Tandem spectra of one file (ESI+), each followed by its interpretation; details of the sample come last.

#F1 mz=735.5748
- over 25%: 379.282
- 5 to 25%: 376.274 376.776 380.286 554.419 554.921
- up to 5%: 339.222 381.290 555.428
Ion formula C42H80NaO8+; adduct and structure open. It comes off at 588 s.

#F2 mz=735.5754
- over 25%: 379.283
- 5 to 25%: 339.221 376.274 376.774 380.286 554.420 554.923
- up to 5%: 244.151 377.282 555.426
Ion formula C42H80NaO8+; adduct and structure open. It comes off at 589 s.

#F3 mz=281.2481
- over 25%: 83.086 [C6H11+] 95.085 [C7H11+] 97.101 [C7H13+] 111.117 [C8H15+] 137.098 [C9H13O+] 179.145 207.173 [C14H23O+] 211.168 [C13H23O2+] 263.238 [C18H31O+]
- 5 to 25%: 81.070 [C6H9+] 171.140 [C10H19O2+] 189.168 225.187 [C14H25O2+] 245.225 [C18H29+]
Ion formula C18H33O2+; adduct and structure open. Likely class: Fatty Acyls. It comes off at 590 s.

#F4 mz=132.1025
- over 25%: 86.096 [C5H12N+] 132.102 [C6H14NO2+ precursor]
- 5 to 25%: 86.082 87.102
Ion C6H14NO2+, likely [M+H]+ of C6H13NO2; structure open. It comes off at 602 s.
Candidates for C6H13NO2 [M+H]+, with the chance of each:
Isoleucine, CCC(C)C(N)C(=O)O: 30%
Leucine, CC(C)CC(N)C(=O)O: 4%
not listed: 66%

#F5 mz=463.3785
- over 25%: 165.091 [C10H13O2+] 427.358 [C29H47O2+]
- 5 to 25%: 191.108 [C12H15O2+] 205.121 [C13H17O2+] 219.139 [C14H19O2+] 231.137 [C15H19O2+] 428.360 429.357 445.369 [C29H49O3+]
- up to 5%: 81.071 [C6H9+] 137.097 [C9H13O+] 166.095 190.097 289.216 [C19H29O2+]
Ion formula C29H51O4+; adduct and structure open. It comes off at 603 s.

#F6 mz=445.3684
- over 25%: 165.092 [C10H13O2+] 427.358 [C29H47O2+] 445.363 [C29H49O3+ precursor]
- 5 to 25%: 107.053 126.062 166.097 175.114 [C12H15O+] 177.088 179.068 191.108 [C12H15O2+] 202.954 205.121 [C13H17O2+] 429.340 [C28H45O3+] 443.334
Ion formula C29H49O3+; adduct and structure open. It comes off at 616 s.

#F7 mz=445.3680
- over 25%: 165.092 [C10H13O2+] 427.354 445.370 [C29H49O3+ precursor]
- 5 to 25%: 151.076 [C9H11O2+] 177.096 203.111 205.126 219.140 [C14H19O2+] 231.137 [C15H19O2+] 345.270 428.359 429.336 [C28H45O3+] 429.372 443.334
Ion formula C29H49O3+; adduct and structure open. It comes off at 617 s.

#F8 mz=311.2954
- over 25%: 247.244 [C18H31+] 265.253 [C18H33O+] 311.295 [C20H39O2+ precursor]
- 5 to 25%: 81.070 [C6H9+] 83.086 [C6H11+] 95.087 [C7H11+] 97.101 [C7H13+] 111.082 [C7H11O+] 121.102 [C9H13+] 135.117 [C10H15+] 149.134 163.148 [C12H19+] 248.247 266.258
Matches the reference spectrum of FA 18:1 ethyl ester: C20H38O2, ion [M+H]+. Double-bond position and branching are not determined. It comes off at 620 s.

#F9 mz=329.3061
- over 25%: 247.243 [C18H31+] 265.254 [C18H33O+] 311.294 [C20H39O2+] 312.299
- 5 to 25%: 81.071 [C6H9+] 83.086 [C6H11+] 95.084 97.100 121.102 [C9H13+] 135.116 [C10H15+] 149.135 163.148 [C12H19+] 248.246 266.256
Level 3: related to the [M+H]+ ion of Methyl 12-hydroxyoctadecanoate, CCCCCCC(O)CCCCCCCCCCC(=O)OC, with +CH2 (+14.0157 Da). 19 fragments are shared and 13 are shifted. Likely C20H40O3, observed as [M+H]+. Most simply one more CH2 (methylated form or homolog), position undetermined. Treat the relationship as a lead only. It comes off at 620 s.

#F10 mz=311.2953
- over 25%: 247.243 [C18H31+] 265.254 [C18H33O+] 311.295 [C20H39O2+ precursor]
- 5 to 25%: 83.085 [C6H11+] 95.085 [C7H11+] 97.065 [C6H9O+] 97.102 [C7H13+] 109.102 [C8H13+] 121.101 [C9H13+] 123.118 [C9H15+] 135.116 [C10H15+] 149.133 [C11H17+] 248.246 266.257
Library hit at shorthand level: FA 18:1 ethyl ester | C20H38O2 | [M+H]+. Possibly an in-source product of F9. It comes off at 621 s.

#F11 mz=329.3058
- over 25%: 265.254 [C18H33O+] 311.295 [C20H39O2+]
- 5 to 25%: 83.086 [C6H11+] 97.102 [C7H13+] 111.118 [C8H15+] 121.101 [C9H13+] 135.118 [C10H15+] 149.132 [C11H17+] 163.149 [C12H19+] 247.244 [C18H31+] 266.256 312.298
- up to 5%: 95.086 [C7H11+] 248.246
Level 3: related to the [M+H]+ ion of Methyl 12-hydroxyoctadecanoate, CCCCCCC(O)CCCCCCCCCCC(=O)OC, with +CH2 (+14.0157 Da). 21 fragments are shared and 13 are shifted. That gives C20H40O3 ([M+H]+). Likely change: one more CH2 (methylated form or homolog). The formula is firmer than the structure. It comes off at 621 s.

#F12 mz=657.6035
- over 25%: 311.295 [C20H39O2+] 312.299
- 5 to 25%: 247.245 265.254 [C18H33O+] 329.308 [C20H41O3+]
- up to 5%: 121.102 135.119 139.112 163.150 165.163 199.172 248.247 266.258 655.481
Ion formula C40H81O6+; adduct and structure open. Likely class: Fatty Acyls. It comes off at 621 s.

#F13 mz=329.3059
- over 25%: 265.253 [C18H33O+] 311.295 [C20H39O2+] 312.299
- 5 to 25%: 83.085 [C6H11+] 95.087 [C7H11+] 97.101 [C7H13+] 121.103 [C9H13+] 125.131 [C9H17+] 135.116 [C10H15+] 139.112 [C9H15O+] 149.133 [C11H17+] 163.148 [C12H19+] 247.243 [C18H31+] 266.255
Ion C20H41O3+, likely [M+H]+ of C20H40O3; structure open. It comes off at 622 s.
Candidates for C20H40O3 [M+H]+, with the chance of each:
ethyl 12-hydroxyoctadecanoate, CCCCCCC(O)CCCCCCCCCCC(=O)OCC: 9%
ethyl 10-hydroxyoctadecanoate, CCCCCCCCC(O)CCCCCCCCC(=O)OCC: 7%
ethyl 9-hydroxyoctadecanoate, CCCCCCCCCC(O)CCCCCCCC(=O)OCC: 6%
not listed: 78%

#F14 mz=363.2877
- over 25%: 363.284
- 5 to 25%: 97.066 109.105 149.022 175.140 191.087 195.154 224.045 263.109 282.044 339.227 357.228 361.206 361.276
Unknown. It comes off at 631 s.

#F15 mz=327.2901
- over 25%: 299.260 [C18H35O3+]
- 5 to 25%: 81.069 [C6H9+] 83.087 [C6H11+] 109.103 141.128 [C9H17O+] 245.232 253.250 263.235 265.251 [C18H33O+] 281.250 [C18H33O2+] 300.263 311.299 325.328 327.292 [C20H39O3+ precursor]
Ion C20H39O3+, likely [M+H]+ of C20H38O3; structure open. It comes off at 635 s.
Candidates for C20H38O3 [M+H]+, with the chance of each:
ethyl 10-oxooctadecanoate, CCCCCCCCC(=O)CCCCCCCCC(=O)OCC: 25%
not listed: 75%

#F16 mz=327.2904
- over 25%: 141.129 [C9H17O+] 299.257 [C18H35O3+]
- 5 to 25%: 83.085 [C6H11+] 95.087 109.103 123.117 [C9H15+] 142.132 149.134 245.226 [C18H29+] 263.239 [C18H31O+] 281.248 [C18H33O2+] 300.261 311.295 327.287 [C20H39O3+ precursor]
Ion C20H39O3+, likely [M+H]+ of C20H38O3; structure open. It comes off at 636 s.
Candidates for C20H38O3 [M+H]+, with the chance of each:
ethyl 10-oxooctadecanoate, CCCCCCCCC(=O)CCCCCCCCC(=O)OCC: 25%
not listed: 75%

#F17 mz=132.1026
- over 25%: 86.097 [C5H12N+] 132.103 [C6H14NO2+ precursor]
- 5 to 25%: 90.056 [C3H8NO2+] 97.008 115.963 117.959
Ion C6H14NO2+, likely [M+H]+ of C6H13NO2; structure open. It comes off at 642 s.
Candidates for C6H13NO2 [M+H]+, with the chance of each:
Leucine, CC(C)CC(N)C(=O)O: 37%
Isoleucine, CCC(C)C(N)C(=O)O: 5%
not listed: 58%

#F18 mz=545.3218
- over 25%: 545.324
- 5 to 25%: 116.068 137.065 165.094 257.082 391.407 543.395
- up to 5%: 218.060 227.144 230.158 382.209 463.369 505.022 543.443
No annotation. It comes off at 662 s.

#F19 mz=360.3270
- over 25%: 105.069 [C8H9+] 360.327 [C24H42NO+ precursor]
- 5 to 25%: 122.094 239.992
- up to 5%: 85.102 [C6H13+] 144.139 [C8H18NO+] 154.121 184.075 256.245 277.180 278.278 281.025 339.230 341.312
Ion formula C24H42NO+; adduct and structure open. It comes off at 664 s.

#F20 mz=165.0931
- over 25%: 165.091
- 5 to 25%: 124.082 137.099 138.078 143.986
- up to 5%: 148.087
No annotation. It comes off at 665 s.

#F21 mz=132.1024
- over 25%: 86.096 [C5H12N+] 132.102 [C6H14NO2+ precursor]
- 5 to 25%: 114.871 115.976
- up to 5%: 97.010
Ion C6H14NO2+, likely [M+H]+ of C6H13NO2; structure open. It comes off at 673 s.
Candidates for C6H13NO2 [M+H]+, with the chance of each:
Leucine, CC(C)CC(N)C(=O)O: 37%
not listed: 63%

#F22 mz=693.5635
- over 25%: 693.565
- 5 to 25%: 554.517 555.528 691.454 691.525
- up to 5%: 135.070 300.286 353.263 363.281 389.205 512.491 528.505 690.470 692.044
Unknown. It comes off at 673 s.

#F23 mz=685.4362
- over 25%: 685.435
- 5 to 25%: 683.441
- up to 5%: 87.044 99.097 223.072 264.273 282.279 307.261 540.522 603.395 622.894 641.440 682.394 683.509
Not annotated. It comes off at 679 s.

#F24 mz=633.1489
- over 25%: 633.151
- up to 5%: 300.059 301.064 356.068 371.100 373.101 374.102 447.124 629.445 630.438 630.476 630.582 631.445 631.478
Unknown. It comes off at 682 s.

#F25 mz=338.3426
- over 25%: 338.342 [C22H44NO+ precursor]
- 5 to 25%: 321.315 [C22H41O+]
- up to 5%: 83.086 [C6H11+] 97.101 [C7H13+] 109.101 [C8H13+] 111.116 [C8H15+] 114.092 [C6H12NO+] 121.102 [C9H13+] 135.118 [C10H15+] 142.124 [C8H16NO+] 177.166 226.218 [C14H28NO+] 303.307 [C22H39+] 322.320
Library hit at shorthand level: FA 22:1 amide | C22H43NO | [M+H]+. It comes off at 689 s.

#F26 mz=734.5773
- over 25%: 554.518 [C34H68NO4+] 572.525 [C34H70NO5+] 573.530
- 5 to 25%: 184.071 264.267 [C18H34N+] 265.254 [C18H33O+] 282.278 [C18H36NO+] 300.293 318.299 [C18H40NO3+] 536.499 537.500 [C38H65O+] 555.517 [C38H67O2+] 732.552
- up to 5%: 556.509 [C37H66NO2+]
Ion C40H80NO10+, likely [M+H]+ of C40H79NO10; structure open. Likely class: Sphingolipids. It comes off at 706 s.

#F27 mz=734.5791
- over 25%: 554.517 [C34H68NO4+] 572.524 [C34H70NO5+] 573.527
- 5 to 25%: 264.268 [C18H34N+] 282.280 [C18H36NO+] 300.292 [C18H38NO2+] 555.522 574.529 734.579 [C40H80NO10+ precursor]
- up to 5%: 265.276 272.258 536.507 537.510 732.550
Ion C40H80NO10+, likely [M+H]+ of C40H79NO10; structure open. Likely class: Sphingolipids. It comes off at 707 s.

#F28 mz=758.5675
- over 25%: 184.074 [C5H15NO4P+]
- 5 to 25%: 125.004 185.074 756.575 756.764 758.564 [C42H81NO8P+ precursor]
- up to 5%: 95.060 130.047 167.071 [C9H11O3+] 183.133 276.092 538.891 588.271 755.460
phosphatidylcholine; PC 34:2; C42H80NO8P; [M+H]+. It comes off at 717 s.

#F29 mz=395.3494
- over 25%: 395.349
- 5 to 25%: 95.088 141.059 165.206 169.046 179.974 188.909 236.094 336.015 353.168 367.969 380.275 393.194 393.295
Unassigned. It comes off at 728 s.

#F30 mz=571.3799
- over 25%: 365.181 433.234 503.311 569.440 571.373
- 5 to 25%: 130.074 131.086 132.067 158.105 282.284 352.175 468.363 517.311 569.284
Unassigned. It comes off at 728 s.

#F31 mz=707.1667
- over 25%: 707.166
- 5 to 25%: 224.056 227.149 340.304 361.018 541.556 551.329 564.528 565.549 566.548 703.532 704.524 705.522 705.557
Not annotated. It comes off at 736 s.

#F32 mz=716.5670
- over 25%: 264.269 [C18H34N+] 536.504 [C34H66NO3+] 698.553 [C40H76NO8+] 699.555
- 5 to 25%: 252.270 [C17H34N+] 253.270 265.273 282.278 [C18H36NO+] 306.281 [C20H36NO+] 506.490 [C33H64NO2+] 518.492 [C34H64NO2+] 519.496 [C38H63+] 537.502 [C38H65O+] 554.522
Ion C40H78NO9+, likely [M+H]+ of C40H77NO9; structure open. Likely class: Sphingolipids. It comes off at 737 s.

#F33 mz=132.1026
- over 25%: 86.096 [C5H12N+] 111.020 132.103 [C6H14NO2+ precursor]
- 5 to 25%: 98.009 105.073 115.967
Ion C6H14NO2+, likely [M+H]+ of C6H13NO2; structure open. Likely class: Carboxylic acids and derivatives. It comes off at 741 s.
Candidates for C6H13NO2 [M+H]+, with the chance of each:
Isoleucine, CCC(C)C(N)C(=O)O: 30%
Leucine, CC(C)CC(N)C(=O)O: 4%
not listed: 66%

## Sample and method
Organism or sample type: Mus musculus
Acquired on: maXis
This injection: material: feces; antibiotics: none; treatment: normal chow diet; extract: ethanol-water (9:1); genotype: Cd8a knockout; method: reverse phase C18, ESI positive, maXis Impact HD; time: 2-4 months; strain: FVB; health: FVB, CD8ko
Project: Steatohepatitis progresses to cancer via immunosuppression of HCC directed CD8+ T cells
